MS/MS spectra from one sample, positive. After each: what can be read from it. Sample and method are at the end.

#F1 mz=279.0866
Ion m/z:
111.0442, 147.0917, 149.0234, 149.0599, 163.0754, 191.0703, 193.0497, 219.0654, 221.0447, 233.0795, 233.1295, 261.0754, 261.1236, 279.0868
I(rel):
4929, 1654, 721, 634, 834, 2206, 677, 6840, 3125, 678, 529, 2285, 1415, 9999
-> Best ion formula, uncertain: C14H15O6+. RT = 2.8 min.
Assigned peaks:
- 111.0442 C6H7O2+
- 149.0234 C8H5O3+
- 149.0599 C9H9O2+
- 163.0754 C10H11O2+
- 191.0703 C11H11O3+ (loss of C3H4O3)
- 193.0497 C10H9O4+ (loss of C4H6O2)
- 219.0654 C12H11O4+ (loss of C2H4O2)
- 221.0447 C11H9O5+ (loss of C3H6O)
- 261.0754 C14H13O5+ (loss of H2O)
- 279.0868 C14H15O6+ precursor

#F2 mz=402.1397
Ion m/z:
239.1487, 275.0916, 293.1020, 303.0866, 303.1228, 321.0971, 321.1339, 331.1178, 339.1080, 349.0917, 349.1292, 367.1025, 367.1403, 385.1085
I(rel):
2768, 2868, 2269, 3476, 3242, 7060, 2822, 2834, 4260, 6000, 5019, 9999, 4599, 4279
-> Likely formula C17H20O10 ([M+NH4]+, ion C17H24NO10+). RT = 2.9 min.
Assigned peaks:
- 275.0916 C15H15O5+
- 293.1020 C15H17O6+
- 303.0866 C16H15O6+ (loss of CH9NO4)
- 321.0971 C16H17O7+ (loss of CH7NO3)
- 339.1080 C16H19O8+ (loss of CH5NO2)
- 349.0917 C17H17O8+ (loss of 2 H2O + NH3)
- 367.1025 C17H19O9+ (loss of H2O + NH3)

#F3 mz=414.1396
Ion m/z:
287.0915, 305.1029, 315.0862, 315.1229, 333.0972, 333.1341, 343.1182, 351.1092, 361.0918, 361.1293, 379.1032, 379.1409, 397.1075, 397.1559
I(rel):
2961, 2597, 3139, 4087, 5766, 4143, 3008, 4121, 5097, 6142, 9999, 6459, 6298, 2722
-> Likely formula C18H20O10 ([M+NH4]+, ion C18H24NO10+). RT = 2.9 min.
Assigned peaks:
- 287.0915 C16H15O5+
- 305.1029 C16H17O6+
- 315.0862 C17H15O6+ (loss of CH9NO4)
- 333.0972 C17H17O7+ (loss of CH7NO3)
- 361.0918 C18H17O8+ (loss of 2 H2O + NH3)
- 379.1032 C18H19O9+ (loss of H2O + NH3)

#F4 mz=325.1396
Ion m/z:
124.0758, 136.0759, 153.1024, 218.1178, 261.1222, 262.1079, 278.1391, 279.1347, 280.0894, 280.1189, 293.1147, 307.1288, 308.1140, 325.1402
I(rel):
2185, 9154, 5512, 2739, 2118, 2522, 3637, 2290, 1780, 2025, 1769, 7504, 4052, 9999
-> The ion is C15H21N2O6+. RT = 2.9 min.
Assigned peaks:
- 124.0758 C7H10NO+
- 136.0759 C8H10NO+
- 153.1024 C8H13N2O+
- 218.1178 C13H16NO2+
- 262.1079 C14H16NO4+ (loss of CH5NO2)
- 279.1347 C14H19N2O4+ (loss of CH2O2)
- 280.1189 C14H18NO5+ (loss of CH3NO)
- 307.1288 C15H19N2O5+ (loss of H2O)
- 308.1140 C15H18NO6+ (loss of NH3)
- 325.1402 C15H21N2O6+ precursor

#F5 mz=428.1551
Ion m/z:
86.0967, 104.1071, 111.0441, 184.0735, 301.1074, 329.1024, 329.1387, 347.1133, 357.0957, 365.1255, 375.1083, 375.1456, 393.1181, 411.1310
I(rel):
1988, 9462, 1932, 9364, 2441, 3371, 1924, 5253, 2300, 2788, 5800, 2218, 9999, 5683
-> Formula only (level 4): ion C19H26NO10+; adduct uncertain. RT = 2.9 min.
Assigned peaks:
- 111.0441 C6H7O2+
- 184.0735 C9H12O4+•
- 301.1074 C17H17O5+
- 329.1024 C18H17O6+ (loss of CH9NO4)
- 347.1133 C18H19O7+ (loss of CH7NO3)
- 375.1083 C19H19O8+ (loss of 2 H2O + NH3)
- 393.1181 C19H21O9+ (loss of H2O + NH3)

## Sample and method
Source given for the study: Ocean Environmental Samples
MS platform: Q Exactive
Method: Q Exactive
Dataset: 220420 EcoHABMBARI0421 EnvMetabOrbi
